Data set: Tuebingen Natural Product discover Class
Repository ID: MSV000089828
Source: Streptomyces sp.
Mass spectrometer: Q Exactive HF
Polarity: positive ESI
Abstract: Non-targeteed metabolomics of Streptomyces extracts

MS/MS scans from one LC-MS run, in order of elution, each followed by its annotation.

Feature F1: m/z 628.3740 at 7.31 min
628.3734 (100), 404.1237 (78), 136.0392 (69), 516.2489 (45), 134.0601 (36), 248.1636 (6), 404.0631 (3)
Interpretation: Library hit: Bemotrizinol; C38H49N3O5; [M+H]+; CCCCC(CC)COc1ccc(-c2nc(-c3ccc(OC)cc3)nc(-c3ccc(OCC(CC)CCCC)cc3O)n2)c(O)c1. Belongs to Benzenoids > Phenol ethers.
Peak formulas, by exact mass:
  134.0601 C8H8NO+
  136.0392 C7H6NO2+
  404.1237 C22H18N3O5+
  516.2489 C30H34N3O5+
  628.3734 precursor

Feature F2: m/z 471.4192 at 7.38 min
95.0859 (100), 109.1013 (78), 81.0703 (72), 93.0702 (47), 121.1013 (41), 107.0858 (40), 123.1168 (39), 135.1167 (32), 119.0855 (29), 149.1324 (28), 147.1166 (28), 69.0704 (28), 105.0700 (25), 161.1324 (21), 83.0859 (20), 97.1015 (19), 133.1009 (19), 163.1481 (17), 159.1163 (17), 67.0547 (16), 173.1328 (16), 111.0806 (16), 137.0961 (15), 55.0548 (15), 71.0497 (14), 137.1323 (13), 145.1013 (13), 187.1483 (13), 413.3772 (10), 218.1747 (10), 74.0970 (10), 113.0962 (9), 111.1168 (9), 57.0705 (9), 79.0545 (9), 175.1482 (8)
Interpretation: Ion formula C32H55O2+; adduct and structure open. Likely class: Prenol lipids. Confidence 1.00.
Peak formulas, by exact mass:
  55.0548 C4H7+
  57.0705 C4H9+
  67.0547 C5H7+
  69.0704 C5H9+
  71.0497 C4H7O+
  79.0545 C6H7+
  81.0703 C6H9+
  83.0859 C6H11+
  93.0702 C7H9+
  95.0859 C7H11+
  97.1015 C7H13+
  105.0700 C8H9+
  107.0858 C8H11+
  109.1013 C8H13+
  111.0806 C7H11O+
  111.1168 C8H15+
  113.0962 C7H13O+
  119.0855 C9H11+
  121.1013 C9H13+
  123.1168 C9H15+
  133.1009 C10H13+
  135.1167 C10H15+
  137.0961 C9H13O+
  137.1323 C10H17+
  145.1013 C11H13+
  147.1166 C11H15+
  149.1324 C11H17+
  159.1163 C12H15+
  161.1324 C12H17+
  163.1481 C12H19+
  173.1328 C13H17+
  175.1482 C13H19+
  187.1483 C14H19+
  413.3772 C29H49O+ (loss of C3H6O)

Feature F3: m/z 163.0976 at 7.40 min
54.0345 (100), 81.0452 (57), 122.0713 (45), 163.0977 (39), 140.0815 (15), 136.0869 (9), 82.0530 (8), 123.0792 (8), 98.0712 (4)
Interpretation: Ion formula C8H11N4+; adduct and structure open. Confidence 1.00.
Peak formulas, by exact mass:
  54.0345 C3H4N+
  81.0452 C4H5N2+ (loss of C4H6N2)
  98.0712 C4H8N3+ (loss of C4H3N)
  122.0713 C6H8N3+ (loss of C2H3N)
  136.0869 C7H10N3+ (loss of HCN)
  163.0977 precursor

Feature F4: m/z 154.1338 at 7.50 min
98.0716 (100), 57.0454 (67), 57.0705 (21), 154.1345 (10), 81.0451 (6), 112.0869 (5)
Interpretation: C8H16N3+; most likely C8H15N3 as [M+H]+. No structure assigned. Confidence 0.95.
Peak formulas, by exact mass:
  57.0454 C2H5N2+ (loss of C6H11N)
  57.0705 C4H9+ (loss of C4H7N3)
  81.0451 C4H5N2+ (loss of C4H11N)
  98.0716 C4H8N3+ (loss of C4H8)
  112.0869 C5H10N3+ (loss of C3H6)
  154.1345 precursor

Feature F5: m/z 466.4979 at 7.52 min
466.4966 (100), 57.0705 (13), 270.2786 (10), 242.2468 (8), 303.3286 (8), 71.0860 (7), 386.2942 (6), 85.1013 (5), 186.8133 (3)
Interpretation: Ion formula C31H64NO+; adduct and structure open. Confidence 0.97.
Peak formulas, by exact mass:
  57.0705 C4H9+
  71.0860 C5H11+
  85.1013 C6H13+
  270.2786 C17H36NO+
  466.4966 precursor

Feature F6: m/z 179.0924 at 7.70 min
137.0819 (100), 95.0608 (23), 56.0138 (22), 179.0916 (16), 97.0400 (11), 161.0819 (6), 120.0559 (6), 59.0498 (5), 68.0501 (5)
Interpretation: Ion formula C8H11N4O+; adduct and structure open. Confidence 1.00.
Peak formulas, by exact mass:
  56.0138 C2H2NO+
  59.0498 C3H7O+
  68.0501 C4H6N+
  95.0608 C5H7N2+ (loss of C3H4N2O)
  97.0400 C4H5N2O+ (loss of C4H6N2)
  120.0559 C6H6N3+ (loss of C2H5NO)
  137.0819 C6H9N4+ (loss of C2H2O)
  161.0819 C8H9N4+ (loss of H2O)
  179.0916 precursor

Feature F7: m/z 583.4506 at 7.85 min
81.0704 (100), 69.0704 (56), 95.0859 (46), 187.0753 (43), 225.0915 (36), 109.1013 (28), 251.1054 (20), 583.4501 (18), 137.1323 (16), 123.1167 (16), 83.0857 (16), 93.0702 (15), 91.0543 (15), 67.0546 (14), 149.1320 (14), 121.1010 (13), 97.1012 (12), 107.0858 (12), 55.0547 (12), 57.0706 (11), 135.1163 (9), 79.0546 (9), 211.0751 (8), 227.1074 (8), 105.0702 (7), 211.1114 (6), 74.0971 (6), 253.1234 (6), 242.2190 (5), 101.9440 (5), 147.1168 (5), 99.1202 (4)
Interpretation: Ion formula C41H59O2+; adduct and structure open. Confidence 0.93.
Peak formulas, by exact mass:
  55.0547 C4H7+
  57.0706 C4H9+
  67.0546 C5H7+
  69.0704 C5H9+
  79.0546 C6H7+
  81.0704 C6H9+
  83.0857 C6H11+
  91.0543 C7H7+
  93.0702 C7H9+
  95.0859 C7H11+
  97.1012 C7H13+
  105.0702 C8H9+
  107.0858 C8H11+
  109.1013 C8H13+
  121.1010 C9H13+
  123.1167 C9H15+
  135.1163 C10H15+
  137.1323 C10H17+
  147.1168 C11H15+
  149.1320 C11H17+
  187.0753 C12H11O2+
  211.0751 C14H11O2+
  211.1114 C15H15O+
  225.0915 C15H13O2+
  227.1074 C15H15O2+
  253.1234 C17H17O2+
  583.4501 precursor

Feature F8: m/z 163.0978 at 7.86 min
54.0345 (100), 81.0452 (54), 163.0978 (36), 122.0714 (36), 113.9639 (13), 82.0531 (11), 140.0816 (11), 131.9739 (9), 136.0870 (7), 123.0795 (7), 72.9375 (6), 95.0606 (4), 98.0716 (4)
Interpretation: Ion formula C8H11N4+; adduct and structure open. Confidence 1.00.
Peak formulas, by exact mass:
  54.0345 C3H4N+
  81.0452 C4H5N2+ (loss of C4H6N2)
  95.0606 C5H7N2+ (loss of C3H4N2)
  98.0716 C4H8N3+ (loss of C4H3N)
  122.0714 C6H8N3+ (loss of C2H3N)
  136.0870 C7H10N3+ (loss of HCN)
  163.0978 precursor

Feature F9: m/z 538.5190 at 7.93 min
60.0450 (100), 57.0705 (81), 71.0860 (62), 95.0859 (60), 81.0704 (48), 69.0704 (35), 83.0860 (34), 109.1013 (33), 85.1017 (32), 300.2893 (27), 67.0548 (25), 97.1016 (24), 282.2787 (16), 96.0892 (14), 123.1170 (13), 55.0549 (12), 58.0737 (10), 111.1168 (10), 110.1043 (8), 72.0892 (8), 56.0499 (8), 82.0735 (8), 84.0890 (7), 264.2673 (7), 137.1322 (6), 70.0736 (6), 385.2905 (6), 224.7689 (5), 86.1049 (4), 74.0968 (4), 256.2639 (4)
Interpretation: C34H68NO3+; most likely C34H67NO3 as [M+H]+. No structure assigned. Confidence 0.93.
Structure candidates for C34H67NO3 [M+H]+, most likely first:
  2-(hexadecanoylamino)ethyl hexadecanoate, CCCCCCCCCCCCCCCC(=O)NCCOC(=O)CCCCCCCCCCCCCCC 0.10
  not listed 0.90
Peak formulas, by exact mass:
  55.0549 C4H7+
  56.0499 C3H6N+
  57.0705 C4H9+
  60.0450 C2H6NO+
  67.0548 C5H7+
  69.0704 C5H9+
  71.0860 C5H11+
  74.0968 C4H12N+
  81.0704 C6H9+
  83.0860 C6H11+
  85.1017 C6H13+
  95.0859 C7H11+
  97.1016 C7H13+
  109.1013 C8H13+
  111.1168 C8H15+
  123.1170 C9H15+
  137.1322 C10H17+
  256.2639 C16H34NO+
  282.2787 C18H36NO+
  300.2893 C18H38NO2+

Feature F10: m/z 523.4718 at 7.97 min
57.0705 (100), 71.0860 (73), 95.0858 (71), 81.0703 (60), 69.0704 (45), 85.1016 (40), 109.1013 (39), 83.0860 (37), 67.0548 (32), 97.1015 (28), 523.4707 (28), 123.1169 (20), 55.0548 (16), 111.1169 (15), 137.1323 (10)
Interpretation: Ion formula C33H63O4+; adduct and structure open. Confidence 1.00.
Peak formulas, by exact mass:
  55.0548 C4H7+
  57.0705 C4H9+
  67.0548 C5H7+
  69.0704 C5H9+
  71.0860 C5H11+
  81.0703 C6H9+
  83.0860 C6H11+
  85.1016 C6H13+
  95.0858 C7H11+
  97.1015 C7H13+
  109.1013 C8H13+
  111.1169 C8H15+
  123.1169 C9H15+
  137.1323 C10H17+
  523.4707 precursor

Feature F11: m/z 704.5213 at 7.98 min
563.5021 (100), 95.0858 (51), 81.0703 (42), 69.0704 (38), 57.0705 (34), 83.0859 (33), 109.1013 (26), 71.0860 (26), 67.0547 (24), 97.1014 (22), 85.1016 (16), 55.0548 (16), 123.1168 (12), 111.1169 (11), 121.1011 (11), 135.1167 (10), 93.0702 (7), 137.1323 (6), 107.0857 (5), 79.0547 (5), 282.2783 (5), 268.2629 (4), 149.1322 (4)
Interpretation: [M+H]+ of PE 33:1, C38H74NO8P (rule-based lipid annotation).
Peak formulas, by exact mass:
  55.0548 C4H7+
  57.0705 C4H9+
  67.0547 C5H7+
  69.0704 C5H9+
  71.0860 C5H11+
  79.0547 C6H7+
  81.0703 C6H9+
  83.0859 C6H11+
  85.1016 C6H13+
  93.0702 C7H9+
  95.0858 C7H11+
  97.1014 C7H13+
  107.0857 C8H11+
  109.1013 C8H13+
  111.1169 C8H15+
  121.1011 C9H13+
  123.1168 C9H15+
  135.1167 C10H15+
  137.1323 C10H17+
  149.1322 C11H17+
  268.2629 C17H34NO+
  563.5021 C36H67O4+

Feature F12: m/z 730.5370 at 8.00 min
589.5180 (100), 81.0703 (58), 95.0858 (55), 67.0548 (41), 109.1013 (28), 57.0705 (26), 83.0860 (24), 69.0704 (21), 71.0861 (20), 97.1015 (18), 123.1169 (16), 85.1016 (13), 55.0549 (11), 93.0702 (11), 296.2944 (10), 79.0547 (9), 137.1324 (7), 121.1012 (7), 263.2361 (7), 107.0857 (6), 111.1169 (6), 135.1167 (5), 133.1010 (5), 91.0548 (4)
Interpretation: [M+H]+ of PE 35:2, C40H76NO8P (rule-based lipid annotation).
Peak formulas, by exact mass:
  55.0549 C4H7+
  57.0705 C4H9+
  67.0548 C5H7+
  69.0704 C5H9+
  71.0861 C5H11+
  79.0547 C6H7+
  81.0703 C6H9+
  83.0860 C6H11+
  85.1016 C6H13+
  91.0548 C7H7+
  93.0702 C7H9+
  95.0858 C7H11+
  97.1015 C7H13+
  107.0857 C8H11+
  109.1013 C8H13+
  111.1169 C8H15+
  121.1012 C9H13+
  123.1169 C9H15+
  133.1010 C10H13+
  135.1167 C10H15+
  137.1324 C10H17+
  263.2361 C18H31O+
  296.2944 C19H38NO+
  589.5180 C38H69O4+

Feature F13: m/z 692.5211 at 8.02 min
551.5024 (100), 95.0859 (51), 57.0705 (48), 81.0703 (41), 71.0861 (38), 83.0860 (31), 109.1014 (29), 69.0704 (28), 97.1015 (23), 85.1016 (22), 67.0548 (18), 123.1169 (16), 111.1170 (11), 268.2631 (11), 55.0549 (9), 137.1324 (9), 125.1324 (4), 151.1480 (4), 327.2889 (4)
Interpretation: PE 32:0, C37H74NO8P, [M+H]+; phosphatidylethanolamine by its class-specific fragments.
Peak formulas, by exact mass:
  55.0549 C4H7+
  57.0705 C4H9+
  67.0548 C5H7+
  69.0704 C5H9+
  71.0861 C5H11+
  81.0703 C6H9+
  83.0860 C6H11+
  85.1016 C6H13+
  95.0859 C7H11+
  97.1015 C7H13+
  109.1014 C8H13+
  111.1170 C8H15+
  123.1169 C9H15+
  125.1324 C9H17+
  137.1324 C10H17+
  151.1480 C11H19+
  268.2631 C17H34NO+
  327.2889 C20H39O3+
  551.5024 C35H67O4+

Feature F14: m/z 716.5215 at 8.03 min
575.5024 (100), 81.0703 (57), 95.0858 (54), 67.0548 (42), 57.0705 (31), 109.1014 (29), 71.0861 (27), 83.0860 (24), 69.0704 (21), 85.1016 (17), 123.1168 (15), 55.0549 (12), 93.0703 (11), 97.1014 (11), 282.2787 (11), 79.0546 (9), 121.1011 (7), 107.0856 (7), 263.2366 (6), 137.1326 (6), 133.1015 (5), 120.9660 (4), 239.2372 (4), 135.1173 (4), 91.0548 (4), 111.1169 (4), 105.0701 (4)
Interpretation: Lipid: PE 34:2 (C39H74NO8P, [M+H]+).
Peak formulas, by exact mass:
  55.0549 C4H7+
  57.0705 C4H9+
  67.0548 C5H7+
  69.0704 C5H9+
  71.0861 C5H11+
  79.0546 C6H7+
  81.0703 C6H9+
  83.0860 C6H11+
  85.1016 C6H13+
  91.0548 C7H7+
  93.0703 C7H9+
  95.0858 C7H11+
  97.1014 C7H13+
  105.0701 C8H9+
  107.0856 C8H11+
  109.1014 C8H13+
  111.1169 C8H15+
  121.1011 C9H13+
  123.1168 C9H15+
  133.1015 C10H13+
  135.1173 C10H15+
  137.1326 C10H17+
  239.2372 C16H31O+
  263.2366 C18H31O+
  282.2787 C18H36NO+
  575.5024 C37H67O4+

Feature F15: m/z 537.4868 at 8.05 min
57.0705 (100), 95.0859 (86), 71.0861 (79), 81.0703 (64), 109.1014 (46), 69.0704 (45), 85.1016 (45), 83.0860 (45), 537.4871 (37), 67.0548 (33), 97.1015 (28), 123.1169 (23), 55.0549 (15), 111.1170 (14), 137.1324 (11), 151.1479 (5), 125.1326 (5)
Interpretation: Ion formula probably C34H65O4+.
Peak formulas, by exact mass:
  55.0549 C4H7+
  57.0705 C4H9+
  67.0548 C5H7+
  69.0704 C5H9+
  71.0861 C5H11+
  81.0703 C6H9+
  83.0860 C6H11+
  85.1016 C6H13+
  95.0859 C7H11+
  97.1015 C7H13+
  109.1014 C8H13+
  111.1170 C8H15+
  123.1169 C9H15+
  125.1326 C9H17+
  137.1324 C10H17+
  151.1479 C11H19+
  537.4871 precursor

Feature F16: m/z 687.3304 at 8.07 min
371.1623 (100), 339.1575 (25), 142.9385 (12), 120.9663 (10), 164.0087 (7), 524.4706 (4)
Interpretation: No annotation.

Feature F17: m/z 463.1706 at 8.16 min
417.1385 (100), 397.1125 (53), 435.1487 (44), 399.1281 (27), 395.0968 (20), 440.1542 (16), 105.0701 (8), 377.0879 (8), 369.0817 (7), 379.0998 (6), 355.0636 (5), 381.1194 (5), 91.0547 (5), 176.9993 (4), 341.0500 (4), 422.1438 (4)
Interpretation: No annotation.

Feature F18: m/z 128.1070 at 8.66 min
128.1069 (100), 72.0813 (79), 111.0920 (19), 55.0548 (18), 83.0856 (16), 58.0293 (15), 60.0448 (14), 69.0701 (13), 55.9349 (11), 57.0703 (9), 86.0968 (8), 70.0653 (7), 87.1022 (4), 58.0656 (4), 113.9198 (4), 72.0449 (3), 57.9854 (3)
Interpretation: Ion formula C7H14NO+; adduct and structure open. Confidence 0.97.
Peak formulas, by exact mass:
  55.0548 C4H7+ (loss of C3H7NO)
  57.0703 C4H9+ (loss of C3H5NO)
  58.0293 C2H4NO+ (loss of C5H10)
  58.0656 C3H8N+ (loss of C4H6O)
  60.0448 C2H6NO+ (loss of C5H8)
  69.0701 C5H9+ (loss of C2H5NO)
  70.0653 C4H8N+ (loss of C3H6O)
  72.0449 C3H6NO+ (loss of C4H8)
  72.0813 C4H10N+ (loss of C3H4O)
  83.0856 C6H11+ (loss of CH3NO)
  86.0968 C5H12N+ (loss of C2H2O)
  128.1069 precursor
